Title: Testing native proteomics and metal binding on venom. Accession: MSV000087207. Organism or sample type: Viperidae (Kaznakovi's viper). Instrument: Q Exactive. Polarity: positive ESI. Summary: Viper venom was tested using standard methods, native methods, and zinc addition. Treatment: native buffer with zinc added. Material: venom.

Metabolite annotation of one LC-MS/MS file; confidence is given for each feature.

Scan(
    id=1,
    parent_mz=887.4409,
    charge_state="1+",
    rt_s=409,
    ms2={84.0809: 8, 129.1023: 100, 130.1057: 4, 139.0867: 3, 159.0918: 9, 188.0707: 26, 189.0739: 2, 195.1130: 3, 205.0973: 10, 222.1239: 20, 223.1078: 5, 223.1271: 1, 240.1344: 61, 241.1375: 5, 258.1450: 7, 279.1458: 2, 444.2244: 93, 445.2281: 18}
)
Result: Ion formula C44H59N10O10+; adduct and structure open. Class: Carboxylic acids and derivatives.
Peaks: 84.0809 C5H10N+; 129.1023 C6H13N2O+; 159.0918 C10H11N2+; 188.0707 C11H10NO2+; 205.0973 C11H13N2O2+

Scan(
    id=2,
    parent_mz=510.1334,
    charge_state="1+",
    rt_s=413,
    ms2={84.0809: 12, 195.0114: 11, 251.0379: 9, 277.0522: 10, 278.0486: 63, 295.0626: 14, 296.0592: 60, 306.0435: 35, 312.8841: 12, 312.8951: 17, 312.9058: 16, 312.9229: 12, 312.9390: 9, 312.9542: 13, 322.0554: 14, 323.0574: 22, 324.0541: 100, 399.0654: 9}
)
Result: Unknown.

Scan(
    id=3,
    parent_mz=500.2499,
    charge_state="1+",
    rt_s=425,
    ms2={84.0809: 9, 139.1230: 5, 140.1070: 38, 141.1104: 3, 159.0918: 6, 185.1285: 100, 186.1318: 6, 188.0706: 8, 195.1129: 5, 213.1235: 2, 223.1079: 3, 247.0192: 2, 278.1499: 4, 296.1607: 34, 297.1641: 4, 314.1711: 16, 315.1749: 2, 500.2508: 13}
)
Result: Not annotated.

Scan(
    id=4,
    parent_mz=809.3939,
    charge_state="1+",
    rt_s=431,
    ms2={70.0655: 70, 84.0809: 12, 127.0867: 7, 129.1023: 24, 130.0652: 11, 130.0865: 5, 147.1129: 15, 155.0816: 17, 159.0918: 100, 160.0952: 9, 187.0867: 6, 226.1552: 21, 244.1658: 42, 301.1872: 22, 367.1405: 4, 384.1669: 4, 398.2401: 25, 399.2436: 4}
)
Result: Ion formula C38H53N10O10+; adduct and structure open. Class: Peptidomimetics.
Peaks: 70.0655 C4H8N+; 84.0809 C5H10N+; 127.0867 C6H11N2O+; 129.1023 C6H13N2O+; 130.0652 C9H8N+; 130.0865 C6H12NO2+; 147.1129 C6H15N2O2+; 155.0816 C7H11N2O2+; 159.0918 C10H11N2+; 187.0867 C11H11N2O+

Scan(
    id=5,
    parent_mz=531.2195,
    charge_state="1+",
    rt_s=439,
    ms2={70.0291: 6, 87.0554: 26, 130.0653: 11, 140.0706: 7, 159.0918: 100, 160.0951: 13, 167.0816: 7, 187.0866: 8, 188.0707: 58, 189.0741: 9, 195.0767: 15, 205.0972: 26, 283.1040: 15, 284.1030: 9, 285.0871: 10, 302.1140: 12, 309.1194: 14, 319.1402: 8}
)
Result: C24H31N6O8+; most likely C24H30N6O8 as [M+H]+. No structure assigned.
Chance of each structure for C24H30N6O8 [M+H]+: 17% CC(O)C(NC(=O)C1CCC(=O)N1)C(=O)NC(CC(N)=O)C(=O)NC(Cc1c[nH]c2ccccc12)C(=O)O (in silico); 83% something else
Peaks: 70.0291 C3H4NO+; 87.0554 C3H7N2O+; 130.0653 C9H8N+; 140.0706 C7H10NO2+; 159.0918 C10H11N2+; 167.0816 C8H11N2O2+; 187.0866 C11H11N2O+; 188.0707 C11H10NO2+; 195.0767 C9H11N2O3+; 205.0972 C11H13N2O2+; 283.1040 C11H15N4O5+; 284.1030 C15H14N3O3+; 302.1140 C15H16N3O4+; 309.1194 C13H17N4O5+

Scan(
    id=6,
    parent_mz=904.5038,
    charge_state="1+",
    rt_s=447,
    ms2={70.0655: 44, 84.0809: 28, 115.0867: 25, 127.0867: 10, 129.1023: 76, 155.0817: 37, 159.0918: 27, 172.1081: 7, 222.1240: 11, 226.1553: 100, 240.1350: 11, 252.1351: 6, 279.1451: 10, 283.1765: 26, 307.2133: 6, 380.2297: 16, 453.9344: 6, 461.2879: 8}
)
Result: C45H66N11O9+; most likely C45H65N11O9 as [M+H]+. No structure assigned. Class: Carboxylic acids and derivatives.
Peaks: 70.0655 C4H8N+; 84.0809 C5H10N+; 115.0867 C5H11N2O+; 127.0867 C6H11N2O+; 129.1023 C6H13N2O+; 155.0817 C7H11N2O2+; 159.0918 C10H11N2+; 172.1081 C7H14N3O2+; 222.1240 C11H16N3O2+; 226.1553 C11H20N3O2+; 240.1350 C11H18N3O3+; 252.1351 C12H18N3O3+

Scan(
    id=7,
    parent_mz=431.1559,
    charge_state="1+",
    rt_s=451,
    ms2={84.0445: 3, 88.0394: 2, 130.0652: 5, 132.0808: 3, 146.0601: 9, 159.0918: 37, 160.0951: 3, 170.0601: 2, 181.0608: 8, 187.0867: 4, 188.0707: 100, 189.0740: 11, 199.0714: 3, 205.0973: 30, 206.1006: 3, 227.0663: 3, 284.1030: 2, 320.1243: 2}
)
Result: C20H23N4O7+; most likely C20H22N4O7 as [M+H]+. No structure assigned.
Chance of each structure: 18% O=C(O)CC(NC(=O)C1CCC(=O)N1)C(=O)NC(Cc1c[nH]c2ccccc12)C(=O)O as [M+H]+ (in silico); 6% NC(CCC(=O)O)C(=O)NC(CC(=O)O)C(=O)NC(Cc1c[nH]c2ccccc12)C(=O)O as [M+H-H2O]+; 76% something else
Peaks: 130.0652 C9H8N+; 146.0601 C9H8NO+; 159.0918 C10H11N2+; 181.0608 C8H9N2O3+; 188.0707 C11H10NO2+; 205.0973 C11H13N2O2+

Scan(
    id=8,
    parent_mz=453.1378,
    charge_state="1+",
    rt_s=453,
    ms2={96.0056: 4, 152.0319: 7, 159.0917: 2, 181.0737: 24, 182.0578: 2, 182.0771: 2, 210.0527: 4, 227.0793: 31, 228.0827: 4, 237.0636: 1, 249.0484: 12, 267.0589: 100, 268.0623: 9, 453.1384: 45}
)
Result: C20H22N4NaO7+; most likely C20H22N4O7 as [M+Na]+. No structure assigned. Class: Carboxylic acids and derivatives. This ion alone may not settle the call.
